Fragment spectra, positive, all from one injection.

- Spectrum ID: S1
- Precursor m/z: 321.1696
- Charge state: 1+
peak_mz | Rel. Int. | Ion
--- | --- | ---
93.0704 | 312 | C7H9+
95.0861 | 384 | C7H11+
105.0702 | 292 | C8H9+
107.0859 | 859 | C8H11+
109.0650 | 366 | C7H9O+
109.1016 | 391 | C8H13+
119.0857 | 503 | C9H11+
121.1013 | 388 | C9H13+
123.0806 | 315 | C8H11O+
133.1013 | 432 | 
135.0804 | 344 | C9H11O+
145.1013 | 363 | 
157.1012 | 380 | C12H13+
159.1170 | 472 | C12H15+
161.0961 | 331 | C11H13O+
171.1167 | 321 | C13H15+
173.0962 | 478 | C12H13O+
173.1327 | 402 | C13H17+
175.1120 | 370 | C12H15O+
187.1118 | 505 | C13H15O+
201.0912 | 454 | C13H13O2+
201.1275 | 385 | C14H17O+
215.1067 | 365 | C14H15O2+
215.1429 | 300 | C15H19O+
229.1221 | 475 | C15H17O2+ loss of C3H8O3
243.1381 | 588 | C16H19O2+ loss of C2H6O3
247.1316 | 319 | 
257.1533 | 453 | 
261.1489 | 527 | C16H21O3+ loss of C2H4O2
275.1644 | 466 | C17H23O3+ loss of CH2O2
285.1489 | 602 | C18H21O3+ loss of 2 H2O
285.1852 | 303 | 
289.1439 | 417 | C17H21O4+ loss of CH4O
303.1593 | 968 | C18H23O4+ loss of H2O
303.1953 | 476 | 
321.1700 | 999 | precursor
//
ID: The ion is C18H25O5+. Eluted at 8.5 min.

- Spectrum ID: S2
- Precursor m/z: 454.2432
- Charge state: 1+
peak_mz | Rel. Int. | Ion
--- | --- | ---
81.0706 | 244 | C6H9+
93.0702 | 262 | C7H9+
95.0496 | 215 | C6H7O+
95.0862 | 290 | C7H11+
101.0602 | 550 | C5H9O2+
105.0704 | 279 | C8H9+
107.0859 | 255 | C8H11+
109.0649 | 218 | C7H9O+
119.0855 | 242 | C9H11+
121.1015 | 252 | C9H13+
131.0861 | 213 | C10H11+
132.1021 | 650 | 
133.1013 | 241 | 
143.0855 | 226 | C11H11+
145.1012 | 244 | 
150.0916 | 999 | C9H12NO+
151.0951 | 526 | 
171.1166 | 258 | C13H15+
199.1121 | 226 | C14H15O+
215.1071 | 227 | C14H15O2+
225.1284 | 216 | C16H17O+
229.1215 | 230 | 
285.1494 | 242 | 
327.1602 | 312 | C20H23O4+
341.1752 | 245 | C21H25O4+
345.1697 | 228 | C20H25O5+
359.1481 | 303 | 
359.1866 | 338 | C21H27O5+ loss of C2H9NO3
373.2025 | 231 | C22H29O5+ loss of CH7NO3
377.1561 | 221 | 
387.1839 | 314 | 
401.1964 | 248 | C23H29O6+ loss of 2 H2O + NH3
405.1444 | 286 | 
405.1993 | 400 | 
418.1916 | 760 | 
419.2088 | 407 | C23H31O7+ loss of H2O + NH3
//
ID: The ion is C23H36NO8+. Eluted at 8.6 min.

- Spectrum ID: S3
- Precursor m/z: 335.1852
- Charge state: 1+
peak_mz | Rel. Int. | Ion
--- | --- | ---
81.0705 | 118 | C6H9+
95.0861 | 166 | C7H11+
97.0289 | 192 | C5H5O2+
97.0655 | 118 | C6H9O+
105.0703 | 136 | C8H9+
107.0859 | 150 | C8H11+
109.0651 | 116 | C7H9O+
109.1015 | 180 | C8H13+
113.0963 | 143 | C7H13O+
119.0858 | 163 | C9H11+
121.1015 | 117 | C9H13+
133.1013 | 302 | 
137.0962 | 118 | C9H13O+
145.1013 | 148 | 
155.0706 | 244 | C8H11O3+
155.1067 | 295 | C9H15O2+
159.0808 | 114 | C11H11O+
159.1169 | 144 | C12H15+
161.0960 | 328 | C11H13O+
163.0753 | 115 | C10H11O2+
173.1323 | 115 | C13H17+
187.1120 | 116 | C13H15O+
189.1273 | 119 | C13H17O+
201.1273 | 115 | C14H17O+
205.1226 | 118 | C13H17O2+
215.1071 | 130 | C14H15O2+
229.1226 | 119 | C15H17O2+
233.1172 | 339 | C14H17O3+
243.1382 | 138 | C16H19O2+ loss of C3H8O3
257.1536 | 190 | C17H21O2+ loss of C2H6O3
275.1627 | 149 | 
285.1490 | 130 | C18H21O3+ loss of CH6O2
289.1799 | 120 | C18H25O3+ loss of CH2O2
303.1597 | 256 | C18H23O4+ loss of CH4O
317.1752 | 176 | C19H25O4+ loss of H2O
335.1857 | 999 | precursor
//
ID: The ion is C19H27O5+. Eluted at 8.6 min.

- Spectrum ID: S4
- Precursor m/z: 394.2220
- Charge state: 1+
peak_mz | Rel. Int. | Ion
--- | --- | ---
81.0704 | 206 | C6H9+
93.0704 | 218 | C7H9+
95.0861 | 273 | C7H11+
107.0859 | 257 | C8H11+
109.0653 | 235 | C7H9O+
119.0857 | 251 | C9H11+
121.0652 | 186 | C8H9O+
121.1013 | 240 | C9H13+
133.1015 | 215 | 
145.1011 | 220 | 
147.0803 | 190 | C10H11O+
149.0960 | 187 | C10H13O+
157.1013 | 192 | C12H13+
159.1171 | 196 | C12H15+
161.0965 | 297 | C11H13O+
171.1165 | 216 | C13H15+
243.1380 | 192 | C16H19O2+
257.1545 | 235 | C17H21O2+
271.1370 | 212 | 
271.1687 | 301 | 
281.1536 | 232 | C19H21O2+
285.1487 | 261 | C18H21O3+
299.1643 | 596 | C19H23O3+ loss of C2H9NO3
313.1796 | 313 | 
317.1386 | 239 | C18H21O5+ loss of C3H11NO
317.1754 | 309 | C19H25O4+ loss of C2H7NO2
327.1594 | 496 | C20H23O4+ loss of CH9NO2
331.1533 | 189 | 
331.1908 | 441 | C20H27O4+ loss of CH5NO2
341.1750 | 203 | C21H25O4+ loss of 2 H2O + NH3
345.1321 | 249 | 
345.1703 | 618 | C20H25O5+ loss of CH7NO
359.1473 | 184 | 
359.1853 | 999 | C21H27O5+ loss of H2O + NH3
377.1523 | 306 | 
377.1983 | 749 | C21H29O6+ loss of NH3
//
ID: C21H32NO6+; most likely C21H28O6 as [M+NH4]+. No structure assigned. Eluted at 8.6 min.

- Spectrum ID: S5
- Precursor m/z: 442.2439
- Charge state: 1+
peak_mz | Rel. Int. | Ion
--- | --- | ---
81.0707 | 332 | C6H9+
93.0704 | 334 | C7H9+
95.0860 | 338 | C7H11+
105.0703 | 339 | C8H9+
107.0860 | 370 | C8H11+
119.0860 | 392 | C9H11+
133.1012 | 349 | 
135.0806 | 313 | C9H11O+
145.1014 | 402 | 
157.1011 | 339 | C12H13+
167.0709 | 311 | C9H11O3+
173.0959 | 378 | C12H13O+
219.0656 | 345 | C12H11O4+
227.1075 | 384 | C15H15O2+
241.1227 | 364 | C16H17O2+
255.1390 | 318 | 
269.1537 | 613 | 
287.1280 | 377 | 
287.1642 | 464 | 
297.1483 | 931 | 
301.1438 | 334 | 
315.1228 | 321 | 
315.1595 | 957 | C19H23O4+
325.1432 | 440 | 
329.1749 | 531 | C20H25O4+
333.1703 | 560 | C19H25O5+
343.1541 | 699 | C20H23O5+ loss of C2H13NO3
347.1859 | 680 | C20H27O5+ loss of C2H9NO3
357.1684 | 450 | 
361.1644 | 399 | C20H25O6+ loss of C2H11NO2
365.1986 | 376 | 
375.1807 | 999 | C21H27O6+ loss of CH9NO2
393.1529 | 398 | 
393.1972 | 738 | 
406.2505 | 923 | 
407.2148 | 420 | 
//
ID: C22H36NO8+; most likely C22H32O8 as [M+NH4]+. No structure assigned. Eluted at 8.7 min.

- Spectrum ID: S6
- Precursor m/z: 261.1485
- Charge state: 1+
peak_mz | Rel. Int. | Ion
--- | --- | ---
83.0498 | 17 | 
91.0545 | 17 | 
95.0497 | 28 | C6H7O+
99.0268 | 28 | 
105.0704 | 20 | 
107.0860 | 20 | 
119.0858 | 24 | C9H11+
131.0856 | 35 | C10H11+
135.0806 | 32 | C9H11O+
141.0370 | 25 | 
143.0857 | 19 | 
145.0649 | 22 | 
145.1013 | 49 | 
149.0962 | 78 | C10H13O+
155.0525 | 24 | 
157.1012 | 20 | 
159.0806 | 66 | C11H11O+
159.1169 | 69 | C12H15+
160.0883 | 20 | 
161.0961 | 88 | C11H13O+
169.1013 | 24 | C13H13+ loss of C3H8O3
173.0631 | 46 | 
173.0962 | 40 | C12H13O+ loss of C4H8O2
173.1325 | 45 | C13H17+ loss of C3H4O3
177.0911 | 114 | C11H13O2+ loss of C5H8O
183.1170 | 55 | C14H15+ loss of C2H6O3
187.0780 | 48 | 
187.1119 | 562 | C13H15O+ loss of C3H6O2
201.0915 | 30 | C13H13O2+ loss of C3H8O
201.1275 | 186 | C14H17O+ loss of C2H4O2
215.1433 | 23 | C15H19O+ loss of CH2O2
219.1375 | 21 | 
229.0867 | 17 | 
229.1219 | 37 | 
243.1380 | 41 | C16H19O2+ loss of H2O
261.1487 | 999 | precursor
//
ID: The ion is C16H21O3+. Eluted at 8.7 min.

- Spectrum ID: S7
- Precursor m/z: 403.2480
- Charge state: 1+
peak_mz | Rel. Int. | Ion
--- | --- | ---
79.0549 | 324 | C6H7+
81.0706 | 440 | C6H9+
83.0498 | 296 | C5H7O+
91.0549 | 360 | C7H7+
93.0705 | 510 | C7H9+
95.0498 | 408 | C6H7O+
95.0861 | 999 | C7H11+
105.0703 | 609 | C8H9+
107.0860 | 621 | C8H11+
109.0653 | 460 | C7H9O+
109.1016 | 584 | C8H13+
119.0858 | 548 | C9H11+
121.0649 | 338 | C8H9O+
121.1014 | 411 | C9H13+
123.0807 | 345 | C8H11O+
125.0598 | 306 | C7H9O2+
131.0858 | 375 | C10H11+
133.1013 | 894 | 
135.0805 | 410 | C9H11O+
137.0962 | 446 | C9H13O+
145.1014 | 437 | 
147.0806 | 373 | C10H11O+
149.0960 | 502 | C10H13O+
151.0759 | 441 | C9H11O2+
157.1013 | 376 | C12H13+
159.0805 | 324 | C11H11O+
159.1170 | 416 | C12H15+
161.1322 | 384 | C12H17+
169.0864 | 493 | C9H13O3+
171.1171 | 302 | C13H15+
173.0965 | 373 | C12H13O+
177.0909 | 407 | C11H13O2+
209.1334 | 316 | C16H17+
367.2832 | 377 | 
371.1868 | 343 | 
385.1984 | 430 | 
//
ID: The ion is C24H35O5+. Eluted at 8.8 min.

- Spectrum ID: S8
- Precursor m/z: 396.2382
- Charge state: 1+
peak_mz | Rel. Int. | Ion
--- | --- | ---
83.0498 | 999 | C5H7O+
93.0705 | 319 | C7H9+
95.0497 | 542 | C6H7O+
95.0861 | 443 | C7H11+
107.0860 | 308 | C8H11+
121.1015 | 506 | C9H13+
123.0805 | 262 | C8H11O+
133.1012 | 286 | 
139.1117 | 400 | C9H15O+
157.1011 | 256 | C12H13+
161.0963 | 242 | C11H13O+
163.1119 | 248 | C11H15O+
165.0911 | 912 | C10H13O2+
179.1429 | 312 | C12H19O+
222.0735 | 254 | 
241.1220 | 237 | 
249.1456 | 377 | 
259.1334 | 267 | 
277.1437 | 256 | C16H21O4+
283.1692 | 305 | C19H23O2+
301.1436 | 351 | C18H21O4+ loss of C3H13NO2
301.1803 | 311 | C19H25O3+ loss of C2H9NO3
315.1960 | 356 | C20H27O3+ loss of CH7NO3
319.1541 | 286 | C18H23O5+ loss of C3H11NO
329.1380 | 249 | 
329.1755 | 434 | C20H25O4+ loss of CH9NO2
333.1698 | 256 | C19H25O5+ loss of C2H9NO
343.1908 | 339 | C21H27O4+ loss of 2 H2O + NH3
347.1490 | 458 | 
347.1862 | 259 | C20H27O5+ loss of CH7NO
361.1635 | 335 | 
361.2017 | 629 | C21H29O5+ loss of H2O + NH3
364.1754 | 258 | 
378.2292 | 262 | C21H32NO5+ loss of H2O
379.1739 | 356 | 
379.2125 | 384 | C21H31O6+ loss of NH3
//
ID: The ion is C21H34NO6+. Eluted at 8.8 min.

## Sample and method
Source given for the study: environmental samples
MS platform: Q Exactive
Study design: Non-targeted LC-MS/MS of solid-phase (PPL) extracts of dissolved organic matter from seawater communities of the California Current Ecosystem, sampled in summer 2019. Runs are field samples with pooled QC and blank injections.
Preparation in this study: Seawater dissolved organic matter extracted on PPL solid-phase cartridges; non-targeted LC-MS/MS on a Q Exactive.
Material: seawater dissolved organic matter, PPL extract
Extract: PPL solid-phase extraction
Setting: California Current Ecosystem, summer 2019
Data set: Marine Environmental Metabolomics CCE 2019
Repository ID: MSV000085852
